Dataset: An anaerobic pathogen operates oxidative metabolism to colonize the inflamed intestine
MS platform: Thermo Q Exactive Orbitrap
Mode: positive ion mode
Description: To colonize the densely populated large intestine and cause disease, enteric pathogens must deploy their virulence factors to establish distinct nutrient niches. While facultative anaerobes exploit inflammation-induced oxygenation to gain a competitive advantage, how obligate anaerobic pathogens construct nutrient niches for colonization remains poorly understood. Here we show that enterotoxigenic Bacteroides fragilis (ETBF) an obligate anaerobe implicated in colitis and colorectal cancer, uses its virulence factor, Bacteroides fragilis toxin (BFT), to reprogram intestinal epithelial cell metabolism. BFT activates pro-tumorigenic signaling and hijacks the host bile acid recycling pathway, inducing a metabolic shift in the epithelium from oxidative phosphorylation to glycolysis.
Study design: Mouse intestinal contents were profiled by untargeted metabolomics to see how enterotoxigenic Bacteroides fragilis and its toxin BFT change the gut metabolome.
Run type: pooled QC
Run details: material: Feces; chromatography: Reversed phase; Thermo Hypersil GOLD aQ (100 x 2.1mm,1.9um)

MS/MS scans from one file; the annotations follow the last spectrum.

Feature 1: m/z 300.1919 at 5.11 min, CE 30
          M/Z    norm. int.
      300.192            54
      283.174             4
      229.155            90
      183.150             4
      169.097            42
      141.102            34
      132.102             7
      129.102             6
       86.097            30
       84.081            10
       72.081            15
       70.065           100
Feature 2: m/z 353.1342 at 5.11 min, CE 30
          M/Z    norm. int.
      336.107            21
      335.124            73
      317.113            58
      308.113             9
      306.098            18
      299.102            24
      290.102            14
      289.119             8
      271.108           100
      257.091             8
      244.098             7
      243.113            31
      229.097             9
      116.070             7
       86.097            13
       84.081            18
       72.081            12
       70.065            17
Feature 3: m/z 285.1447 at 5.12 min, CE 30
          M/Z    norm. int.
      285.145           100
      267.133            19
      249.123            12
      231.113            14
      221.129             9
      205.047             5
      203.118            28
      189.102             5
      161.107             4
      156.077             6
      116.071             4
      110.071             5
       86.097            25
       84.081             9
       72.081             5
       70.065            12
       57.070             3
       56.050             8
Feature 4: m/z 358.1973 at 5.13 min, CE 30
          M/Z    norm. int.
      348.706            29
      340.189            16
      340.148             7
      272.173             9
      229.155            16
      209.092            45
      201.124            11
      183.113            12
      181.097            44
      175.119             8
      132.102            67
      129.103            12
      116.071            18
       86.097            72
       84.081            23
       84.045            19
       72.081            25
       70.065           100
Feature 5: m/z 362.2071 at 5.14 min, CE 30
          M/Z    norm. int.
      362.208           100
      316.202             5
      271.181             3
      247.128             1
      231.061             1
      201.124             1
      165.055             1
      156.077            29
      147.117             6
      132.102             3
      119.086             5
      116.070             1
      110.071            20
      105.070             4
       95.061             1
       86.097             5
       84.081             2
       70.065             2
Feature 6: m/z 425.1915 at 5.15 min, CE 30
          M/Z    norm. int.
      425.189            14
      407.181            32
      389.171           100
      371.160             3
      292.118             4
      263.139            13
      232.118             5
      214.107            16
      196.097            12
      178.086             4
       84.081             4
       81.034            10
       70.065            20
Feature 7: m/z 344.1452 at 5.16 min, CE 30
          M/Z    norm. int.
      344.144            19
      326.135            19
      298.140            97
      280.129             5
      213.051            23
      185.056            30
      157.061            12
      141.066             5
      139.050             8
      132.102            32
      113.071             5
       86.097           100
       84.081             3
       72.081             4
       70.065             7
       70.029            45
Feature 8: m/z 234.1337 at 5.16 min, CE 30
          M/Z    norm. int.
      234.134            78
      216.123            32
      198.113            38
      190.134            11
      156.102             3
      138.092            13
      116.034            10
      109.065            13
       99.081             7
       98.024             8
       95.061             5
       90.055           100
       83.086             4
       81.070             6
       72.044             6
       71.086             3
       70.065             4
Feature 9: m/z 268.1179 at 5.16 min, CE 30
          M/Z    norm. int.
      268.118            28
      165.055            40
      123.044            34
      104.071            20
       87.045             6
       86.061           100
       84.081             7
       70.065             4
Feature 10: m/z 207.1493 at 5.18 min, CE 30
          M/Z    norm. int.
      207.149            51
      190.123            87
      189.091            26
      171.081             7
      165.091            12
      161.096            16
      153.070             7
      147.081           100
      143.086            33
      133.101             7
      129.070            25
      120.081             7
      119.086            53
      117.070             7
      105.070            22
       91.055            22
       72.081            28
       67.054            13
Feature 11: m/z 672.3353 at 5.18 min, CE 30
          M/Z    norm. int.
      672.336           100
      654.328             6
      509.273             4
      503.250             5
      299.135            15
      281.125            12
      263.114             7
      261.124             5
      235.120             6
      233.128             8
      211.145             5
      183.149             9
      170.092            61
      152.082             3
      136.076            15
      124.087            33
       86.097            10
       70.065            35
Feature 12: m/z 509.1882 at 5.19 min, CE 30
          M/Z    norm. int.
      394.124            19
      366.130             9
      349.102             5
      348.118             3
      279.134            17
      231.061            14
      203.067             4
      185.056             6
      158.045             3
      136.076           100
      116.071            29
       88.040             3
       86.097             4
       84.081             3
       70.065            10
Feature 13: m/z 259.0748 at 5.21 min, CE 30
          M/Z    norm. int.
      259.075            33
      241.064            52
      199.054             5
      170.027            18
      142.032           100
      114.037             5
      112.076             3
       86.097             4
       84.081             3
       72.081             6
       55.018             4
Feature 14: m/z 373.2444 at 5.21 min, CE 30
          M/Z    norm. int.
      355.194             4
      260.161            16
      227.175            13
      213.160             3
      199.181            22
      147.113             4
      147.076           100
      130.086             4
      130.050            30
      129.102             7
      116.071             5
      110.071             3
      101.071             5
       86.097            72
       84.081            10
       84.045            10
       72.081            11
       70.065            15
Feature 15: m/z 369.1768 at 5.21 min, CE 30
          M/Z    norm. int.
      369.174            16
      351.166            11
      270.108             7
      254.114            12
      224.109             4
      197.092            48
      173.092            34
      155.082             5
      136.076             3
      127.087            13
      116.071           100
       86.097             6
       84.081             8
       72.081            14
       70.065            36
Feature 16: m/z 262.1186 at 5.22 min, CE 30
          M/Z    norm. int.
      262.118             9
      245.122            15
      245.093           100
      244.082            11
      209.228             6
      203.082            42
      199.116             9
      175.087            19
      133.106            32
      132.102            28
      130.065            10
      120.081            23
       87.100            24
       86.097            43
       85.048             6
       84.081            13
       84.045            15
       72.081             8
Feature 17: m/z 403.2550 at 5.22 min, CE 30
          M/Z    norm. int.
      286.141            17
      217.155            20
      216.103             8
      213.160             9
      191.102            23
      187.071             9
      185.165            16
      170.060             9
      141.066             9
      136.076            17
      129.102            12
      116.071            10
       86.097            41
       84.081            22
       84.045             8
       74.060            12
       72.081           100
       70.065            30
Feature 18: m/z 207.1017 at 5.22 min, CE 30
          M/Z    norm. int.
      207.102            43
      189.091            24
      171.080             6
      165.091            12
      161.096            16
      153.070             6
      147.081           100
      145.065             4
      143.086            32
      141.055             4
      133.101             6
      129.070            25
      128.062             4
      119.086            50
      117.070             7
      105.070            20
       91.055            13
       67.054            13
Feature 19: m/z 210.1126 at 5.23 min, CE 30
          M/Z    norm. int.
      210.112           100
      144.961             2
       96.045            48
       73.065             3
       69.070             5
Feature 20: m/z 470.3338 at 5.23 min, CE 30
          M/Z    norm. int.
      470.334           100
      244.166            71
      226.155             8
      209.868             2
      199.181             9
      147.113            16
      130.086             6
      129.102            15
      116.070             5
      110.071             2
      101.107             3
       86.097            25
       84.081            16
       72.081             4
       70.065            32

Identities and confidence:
1 (300.1919): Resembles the [M+H]+ spectrum of diprotin A (CCC(C)C(N)C(=O)N1CCCC1C(=O)NC(C(=O)O)C(C)CC, m/z 342.2387); the precursor differs by -C3H6. Formula C14H25N3O4, [M+H]+.
Assigned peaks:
300.192 = precursor
229.155 = C11H21N2O3+ (C3H5NO lost)
183.150 = C10H19N2O+ (C4H7NO3 lost)
169.097 = C8H13N2O2+ (C6H13NO2 lost)
141.102 = C7H13N2O+ (C7H13NO3 lost)
132.102 = C6H14NO2+ (C8H12N2O2 lost)
129.102 = C6H13N2O+ (C8H13NO3 lost)
86.097 = C5H12N+
84.081 = C5H10N+
72.081 = C4H10N+
70.065 = C4H8N+
2 (353.1342): The ion is C16H21N2O7+. (p = 0.93).
Assigned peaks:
336.107 = C16H18NO7+ (NH3 lost)
335.124 = C16H19N2O6+ (H2O lost)
317.113 = C16H17N2O5+ (2 H2O lost)
308.113 = C15H18NO6+ (CH3NO lost)
306.098 = C15H16NO6+ (CH5NO lost)
299.102 = C16H15N2O4+ (3 H2O lost)
290.102 = C15H16NO5+ (CH5NO2 lost)
289.119 = C15H17N2O4+ (CH2O2 + H2O lost)
271.108 = C15H15N2O3+ (CH6O4 lost)
257.091 = C14H13N2O3+ (C2H8O4 lost)
244.098 = C14H14NO3+ (C2H7NO4 lost)
243.113 = C14H15N2O2+ (C2H6O5 lost)
229.097 = C13H13N2O2+ (C3H8O5 lost)
116.070 = C5H10NO2+
86.097 = C5H12N+
84.081 = C5H10N+
72.081 = C4H10N+
70.065 = C4H8N+
3 (285.1447): Ion C13H21N2O5+, likely [M+H]+ of C13H20N2O5; structure open. (p = 0.83).
Assigned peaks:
285.145 = precursor
267.133 = C13H19N2O4+ (H2O lost)
231.113 = C13H15N2O2+ (3 H2O lost)
221.129 = C12H17N2O2+ (CH2O2 + H2O lost)
203.118 = C12H15N2O+ (CH6O4 lost)
189.102 = C11H13N2O+ (C2H8O4 lost)
161.107 = C10H13N2+ (C3H8O5 lost)
116.071 = C5H10NO2+ (C8H11NO3 lost)
86.097 = C5H12N+ (C8H9NO5 lost)
84.081 = C5H10N+
72.081 = C4H10N+
70.065 = C4H8N+
57.070 = C4H9+
56.050 = C3H6N+
4 (358.1973): Ion C16H28N3O6+, likely [M+H]+ of C16H27N3O6; structure open. (p = 0.95).
Ranked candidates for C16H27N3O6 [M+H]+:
0.15 Glu-Pro-Ile, CCC(C)C(NC(=O)C1CCCN1C(=O)C(N)CCC(=O)O)C(=O)O
0.08 Glu-Pro-Leu, CC(C)CC(NC(=O)C1CCCN1C(=O)C(N)CCC(=O)O)C(=O)O
0.06 Glu-Ile-Pro, CCC(C)C(NC(=O)C(N)CCC(=O)O)C(=O)N1CCCC1C(=O)O
0.71 none of these
Assigned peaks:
229.155 = C11H21N2O3+ (C5H7NO3 lost)
209.092 = C10H13N2O3+ (C6H15NO3 lost)
201.124 = C9H17N2O3+ (C7H11NO3 lost)
183.113 = C9H15N2O2+ (C7H13NO4 lost)
181.097 = C9H13N2O2+ (C7H15NO4 lost)
132.102 = C6H14NO2+
129.103 = C6H13N2O+
116.071 = C5H10NO2+
86.097 = C5H12N+
84.081 = C5H10N+
84.045 = C4H6NO+
72.081 = C4H10N+
70.065 = C4H8N+
5 (362.2071): Tentative composition C19H28N3O4+.
Assigned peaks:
362.208 = precursor
316.202 = C18H26N3O2+ (CH2O2 lost)
271.181 = C17H23N2O+ (C2H5NO3 lost)
165.055 = C9H9O3+ (C10H19N3O lost)
156.077 = C6H10N3O2+
147.117 = C11H15+
132.102 = C6H14NO2+
119.086 = C9H11+
110.071 = C5H8N3+
105.070 = C8H9+
86.097 = C5H12N+
84.081 = C5H10N+
70.065 = C4H8N+
6 (425.1915): Ion C20H29N2O8+, likely [M+H]+ of C20H28N2O8; structure open. Likely class: Carboxylic acids and derivatives. (p = 1.00).
Ranked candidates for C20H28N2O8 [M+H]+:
0.10 O=C(O)C(Cc1ccccc1)NC(=O)C1CCCN1CC(=O)C(O)C(O)C(O)CO (in silico)
0.09 O=C(O)C(Cc1ccccc1)NC(=O)C1CCCN1CC1(O)OC(CO)C(O)C1O (in silico)
0.81 none of these
Assigned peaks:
425.189 = precursor
407.181 = C20H27N2O7+ (H2O lost)
389.171 = C20H25N2O6+ (2 H2O lost)
263.139 = C14H19N2O3+ (C6H10O5 lost)
232.118 = C10H18NO5+ (C10H11NO3 lost)
214.107 = C10H16NO4+
196.097 = C10H14NO3+
84.081 = C5H10N+
81.034 = C5H5O+
70.065 = C4H8N+
7 (344.1452): The ion is C14H22N3O7+. Another ion of the same compound would help confirm this. (p = 0.94).
Assigned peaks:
344.144 = precursor
326.135 = C14H20N3O6+ (H2O lost)
298.140 = C13H20N3O5+ (CH2O2 lost)
280.129 = C13H18N3O4+ (CH2O2 + H2O lost)
213.051 = C8H9N2O5+ (C6H13NO2 lost)
185.056 = C7H9N2O4+ (C7H13NO3 lost)
157.061 = C6H9N2O3+ (C8H13NO4 lost)
141.066 = C6H9N2O2+
139.050 = C6H7N2O2+
132.102 = C6H14NO2+
113.071 = C5H9N2O+
86.097 = C5H12N+
70.065 = C4H8N+
70.029 = C3H4NO+
8 (234.1337): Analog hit: pantothenic acid | CC(C)(CO)C(O)C(=O)NCCC(=O)O | [M+H]+ | delta +14.0157 | +CH2. That gives C10H19NO5 ([M+H]+). The formula is firmer than the structure.
Assigned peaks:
234.134 = precursor
216.123 = C10H18NO4+ (H2O lost)
198.113 = C10H16NO3+ (2 H2O lost)
156.102 = C8H14NO2+ (C2H6O3 lost)
138.092 = C8H12NO+ (C2H8O4 lost)
116.034 = C4H6NO3+ (C6H14O2 lost)
109.065 = C7H9O+ (C3H11NO4 lost)
99.081 = C6H11O+ (C4H9NO4 lost)
98.024 = C4H4NO2+ (C6H16O3 lost)
90.055 = C3H8NO2+ (C7H12O3 lost)
83.086 = C6H11+ (C4H9NO5 lost)
81.070 = C6H9+ (C4H11NO5 lost)
72.044 = C3H6NO+ (C7H14O4 lost)
71.086 = C5H11+ (C5H9NO5 lost)
9 (268.1179): Ion C13H18NO5+, likely [M+H]+ of C13H17NO5; structure open. Likely class: Carboxylic acids and derivatives. (p = 0.99).
Ranked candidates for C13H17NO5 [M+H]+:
0.22 O=C(O)CCCNC(=O)CCc1ccc(O)c(O)c1 (in silico)
0.78 none of these
Assigned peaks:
268.118 = precursor
165.055 = C9H9O3+ (C4H9NO2 lost)
123.044 = C7H7O2+ (C6H11NO3 lost)
104.071 = C4H10NO2+ (C9H8O3 lost)
87.045 = C4H7O2+ (C9H11NO3 lost)
86.061 = C4H8NO+ (C9H10O4 lost)
84.081 = C5H10N+ (C8H8O5 lost)
70.065 = C4H8N+ (C9H10O5 lost)
10 (207.1493): Ion C12H19N2O+, likely [M+H]+ of C12H18N2O; structure open. (p = 0.98).
Ranked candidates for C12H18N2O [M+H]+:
0.10 N-(4-aminobutyl)-2-phenylacetamide, NCCCCNC(=O)Cc1ccccc1 (in silico)
0.90 none of these
Assigned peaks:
207.149 = precursor
190.123 = C12H16NO+ (NH3 lost)
161.096 = C11H13O+ (CH6N2 lost)
147.081 = C10H11O+ (C2H8N2 lost)
143.086 = C11H11+ (CH8N2O lost)
133.101 = C10H13+ (C2H6N2O lost)
129.070 = C10H9+ (C2H10N2O lost)
120.081 = C8H10N+ (C4H9NO lost)
119.086 = C9H11+ (C3H8N2O lost)
117.070 = C9H9+ (C3H10N2O lost)
105.070 = C8H9+ (C4H10N2O lost)
91.055 = C7H7+ (C5H12N2O lost)
72.081 = C4H10N+ (C8H9NO lost)
67.054 = C5H7+ (C7H12N2O lost)
11 (672.3353): Ion C32H46N7O9+, likely [M+H]+ of C32H45N7O9; structure open. (p = 0.97).
Assigned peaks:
672.336 = precursor
509.273 = C23H37N6O7+ (C9H9NO2 lost)
503.250 = C25H35N4O7+ (C7H11N3O2 lost)
281.125 = C12H17N4O4+
261.124 = C14H17N2O3+
235.120 = C11H15N4O2+
233.128 = C13H17N2O2+
211.145 = C11H19N2O2+
183.149 = C10H19N2O+
170.092 = C7H12N3O2+
152.082 = C7H10N3O+
136.076 = C8H10NO+
124.087 = C6H10N3+
86.097 = C5H12N+
70.065 = C4H8N+
12 (509.1882): Ion C22H29N4O10+, likely [M+H]+ of C22H28N4O10; structure open.
Ranked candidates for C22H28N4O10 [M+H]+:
0.22 NC(CC(=O)O)C(=O)NC(CC(=O)O)C(=O)NC(Cc1ccc(O)cc1)C(=O)N1CCCC1C(=O)O (in silico)
0.78 none of these
Assigned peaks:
394.124 = C17H20N3O8+ (C5H9NO2 lost)
366.130 = C16H20N3O7+ (C6H9NO3 lost)
279.134 = C14H19N2O4+
231.061 = C8H11N2O6+
185.056 = C7H9N2O4+
136.076 = C8H10NO+
116.071 = C5H10NO2+
86.097 = C5H12N+
70.065 = C4H8N+
13 (259.0748): Ion C10H15N2O4S+, likely [M+H]+ of C10H14N2O4S; structure open. Likely class: Carboxylic acids and derivatives. (p = 0.95).
Assigned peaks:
259.075 = precursor
241.064 = C10H13N2O3S+ (H2O lost)
199.054 = C8H11N2O2S+ (C2H4O2 lost)
170.027 = C7H8NO2S+ (C3H7NO2 lost)
142.032 = C6H8NOS+ (C4H7NO3 lost)
114.037 = C5H8NS+ (C5H7NO4 lost)
86.097 = C5H12N+ (C5H3NO4S lost)
72.081 = C4H10N+ (C6H5NO4S lost)
14 (373.2444): Ion C17H33N4O5+, likely [M+H]+ of C17H32N4O5; structure open.
Assigned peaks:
260.161 = C11H22N3O4+ (C6H11NO lost)
227.175 = C12H23N2O2+ (C5H10N2O3 lost)
199.181 = C11H23N2O+ (C6H10N2O4 lost)
147.076 = C5H11N2O3+
130.050 = C5H8NO3+
129.102 = C6H13N2O+
116.071 = C5H10NO2+
101.071 = C4H9N2O+
86.097 = C5H12N+
84.081 = C5H10N+
84.045 = C4H6NO+
72.081 = C4H10N+
70.065 = C4H8N+
15 (369.1768): Ion C16H25N4O6+, likely [M+H]+ of C16H24N4O6; structure open.
Assigned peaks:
369.174 = precursor
351.166 = C16H23N4O5+ (H2O lost)
270.108 = C11H16N3O5+ (C5H9NO lost)
254.114 = C11H16N3O4+ (C5H9NO2 lost)
197.092 = C9H13N2O3+ (C7H12N2O3 lost)
173.092 = C7H13N2O3+ (C9H12N2O3 lost)
155.082 = C7H11N2O2+
127.087 = C6H11N2O+
116.071 = C5H10NO2+
86.097 = C5H12N+
84.081 = C5H10N+
72.081 = C4H10N+
70.065 = C4H8N+
16 (262.1186): The ion is C13H16N3O3+. (p = 1.00).
Ranked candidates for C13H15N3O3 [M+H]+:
0.10 Trp-gly, NC(Cc1c[nH]c2ccccc12)C(=O)NCC(=O)O
0.90 none of these
Assigned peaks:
262.118 = precursor
245.093 = C13H13N2O3+ (NH3 lost)
203.082 = C11H11N2O2+ (C2H5NO lost)
175.087 = C10H11N2O+ (C3H5NO2 lost)
130.065 = C9H8N+ (C4H8N2O3 lost)
120.081 = C8H10N+ (C5H6N2O3 lost)
86.097 = C5H12N+ (C8H4N2O3 lost)
84.081 = C5H10N+ (C8H6N2O3 lost)
84.045 = C4H6NO+ (C9H10N2O2 lost)
72.081 = C4H10N+ (C9H6N2O3 lost)
17 (403.2550): Ion C18H35N4O6+, likely [M+H]+ of C18H34N4O6; structure open. (p = 0.96).
Assigned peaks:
286.141 = C14H22O6+•
217.155 = C10H21N2O3+ (C8H14N2O3 lost)
216.103 = C13H14NO2+ (C5H21N3O4 lost)
213.160 = C11H21N2O2+ (C7H14N2O4 lost)
191.102 = C7H15N2O4+
187.071 = C7H11N2O4+
185.165 = C10H21N2O+
170.060 = C11H8NO+
141.066 = C6H9N2O2+
136.076 = C8H10NO+
129.102 = C6H13N2O+
116.071 = C5H10NO2+
86.097 = C5H12N+
84.081 = C5H10N+
84.045 = C4H6NO+
74.060 = C3H8NO+
72.081 = C4H10N+
70.065 = C4H8N+
18 (207.1017): The ion is C12H15O3+. (p = 1.00).
Assigned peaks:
207.102 = precursor
189.091 = C12H13O2+ (H2O lost)
171.080 = C12H11O+ (2 H2O lost)
165.091 = C10H13O2+ (C2H2O lost)
161.096 = C11H13O+ (CH2O2 lost)
153.070 = C12H9+ (3 H2O lost)
147.081 = C10H11O+ (C2H4O2 lost)
143.086 = C11H11+ (CH2O2 + H2O lost)
141.055 = C7H9O3+ (C5H6 lost)
133.101 = C10H13+ (C2H2O3 lost)
129.070 = C10H9+ (C2H6O3 lost)
119.086 = C9H11+ (C3H4O3 lost)
117.070 = C9H9+ (C3H6O3 lost)
105.070 = C8H9+ (C4H6O3 lost)
91.055 = C7H7+ (C5H8O3 lost)
67.054 = C5H7+ (C7H8O3 lost)
19 (210.1126): Tentative composition C11H16NO3+. (p = 0.58).
Ranked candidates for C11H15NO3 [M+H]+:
0.11 6-(4-oxo-1-pyridinyl)hexanoic acid, O=C(O)CCCCCn1ccc(=O)cc1
0.05 6-pyridin-3-yloxyhexanoic acid, O=C(O)CCCCCOc1cccnc1
0.84 none of these
Assigned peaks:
210.112 = precursor
96.045 = C5H6NO+ (C6H10O2 lost)
73.065 = C4H9O+ (C7H7NO2 lost)
69.070 = C5H9+ (C6H7NO3 lost)
20 (470.3338): The ion is C23H44N5O5+. Likely class: Polypeptides. (p = 1.00).
Assigned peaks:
470.334 = precursor
244.166 = C11H22N3O3+
226.155 = C11H20N3O2+
199.181 = C11H23N2O+
147.113 = C6H15N2O2+
130.086 = C6H12NO2+
129.102 = C6H13N2O+
116.070 = C5H10NO2+
86.097 = C5H12N+
84.081 = C5H10N+
72.081 = C4H10N+
70.065 = C4H8N+
